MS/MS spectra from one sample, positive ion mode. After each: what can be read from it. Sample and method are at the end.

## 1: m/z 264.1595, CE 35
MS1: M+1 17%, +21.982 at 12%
mz 149.0958 intens 100 "C10H13O+"
mz 88.0754 intens 52 "C4H10NO+"
mz 128.1066 intens 27 "C7H14NO+"
mz 121.0645 intens 26 "C8H9O+"
mz 264.1591 intens 13 "C15H22NO3+ (precursor)"
mz 70.0648 intens 7 "C4H8N+"
mz 109.0644 intens 7 "C7H9O+"
mz 177.0907 intens 4
Assignment: C15H22NO3+; most likely C15H21NO3 as [M+H]+. No structure assigned. Class: Organooxygen compounds. tR 9.1 min.
Ranked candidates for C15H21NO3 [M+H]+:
1-(4-methoxyphenyl)-2-methyl-2-morpholin-4-ylpropan-1-one, COc1ccc(C(=O)C(C)(C)N2CCOCC2)cc1: 0.49
1-(3-methoxyphenyl)-2-methyl-2-morpholin-4-ylpropan-1-one, COc1cccc(C(=O)C(C)(C)N2CCOCC2)c1: 0.26
none of these: 0.25

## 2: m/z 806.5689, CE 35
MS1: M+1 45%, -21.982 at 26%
mz 184.0732 intens 100 "C5H15NO4P+"
mz 86.0962 intens 13 "C5H12N+"
mz 124.9996 intens 8 "C2H6O4P+"
mz 806.5715 intens 4 "C46H81NO8P+ (precursor)"
Assignment: PC 38:6, C46H80NO8P, [M+H]+; phosphatidylcholine by its class-specific fragments. tR 9.1 min.

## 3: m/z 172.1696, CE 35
mz 43.0541 intens 100 "C3H7+"
mz 57.0696 intens 99 "C4H9+"
mz 172.1692 intens 94 "C10H22NO+ (precursor)"
mz 88.0753 intens 92 "C4H10NO+ (loss of C6H12)"
mz 41.0384 intens 91 "C3H5+"
mz 71.9290 intens 73
mz 89.9396 intens 57
mz 130.9660 intens 56
mz 72.9368 intens 41
mz 107.9500 intens 38
mz 74.0598 intens 38 "C3H8NO+ (loss of C7H14)"
mz 102.0910 intens 36 "C5H12NO+ (loss of C5H10)"
mz 67.0540 intens 35 "C5H7+"
mz 58.9323 intens 21
mz 43.0176 intens 19 "C2H3O+"
mz 55.0540 intens 18 "C4H7+"
mz 60.0441 intens 18 "C2H6NO+"
mz 72.0442 intens 16 "C3H6NO+"
mz 69.0697 intens 15 "C5H9+"
mz 109.1011 intens 14 "C8H13+ (loss of C2H9NO)"
mz 42.0337 intens 13 "C2H4N+"
mz 90.9474 intens 12
mz 122.0191 intens 12
mz 116.1068 intens 11 "C6H14NO+ (loss of C4H8)"
mz 57.0334 intens 11 "C3H5O+"
mz 46.0651 intens 11 "C2H8N+"
mz 148.9765 intens 11
mz 71.0489 intens 10 "C4H7O+"
Assignment: C10H22NO+; most likely C10H21NO as [M+H]+. No structure assigned. tR 9.1 min.
Ranked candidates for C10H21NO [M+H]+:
Decanamide, CCCCCCCCCC(N)=O: 0.17
none of these: 0.83

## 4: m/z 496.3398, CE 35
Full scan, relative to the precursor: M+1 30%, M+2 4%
mz 184.0732 intens 100 "C5H15NO4P+"
mz 104.1067 intens 81 "C5H14NO+"
mz 185.0767 intens 25
mz 86.0962 intens 21 "C5H12N+"
mz 105.1101 intens 19
mz 124.9995 intens 12 "C2H6O4P+"
mz 87.0995 intens 6
mz 60.0805 intens 6 "C3H10N+"
Assignment: Lipid: LPC 16:0 (C24H50NO7P, [M+H]+). tR 9.1 min.

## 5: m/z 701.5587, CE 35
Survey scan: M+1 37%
mz 184.0732 intens 100 "C5H15NO4P+"
mz 86.0962 intens 11 "C5H12N+"
mz 124.9996 intens 6 "C2H6O4P+"
Assignment: [M+H]+ of SM 34:2;O2, C39H77N2O6P. tR 9.1 min.

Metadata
Organism: Homo sapiens
Instrument: Thermo Orbitrap Fusion Lumos Tribrid
Study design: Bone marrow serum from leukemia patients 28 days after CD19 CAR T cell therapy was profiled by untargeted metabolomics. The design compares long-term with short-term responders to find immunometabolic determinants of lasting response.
Run details: material: bone marrow serum; method: reversed-phase positive; clinical group: leukemia, long-term responder to CD19 CAR T therapy; time: day 28 after CAR T infusion; treatment: CD19 CAR T cell therapy
Dataset: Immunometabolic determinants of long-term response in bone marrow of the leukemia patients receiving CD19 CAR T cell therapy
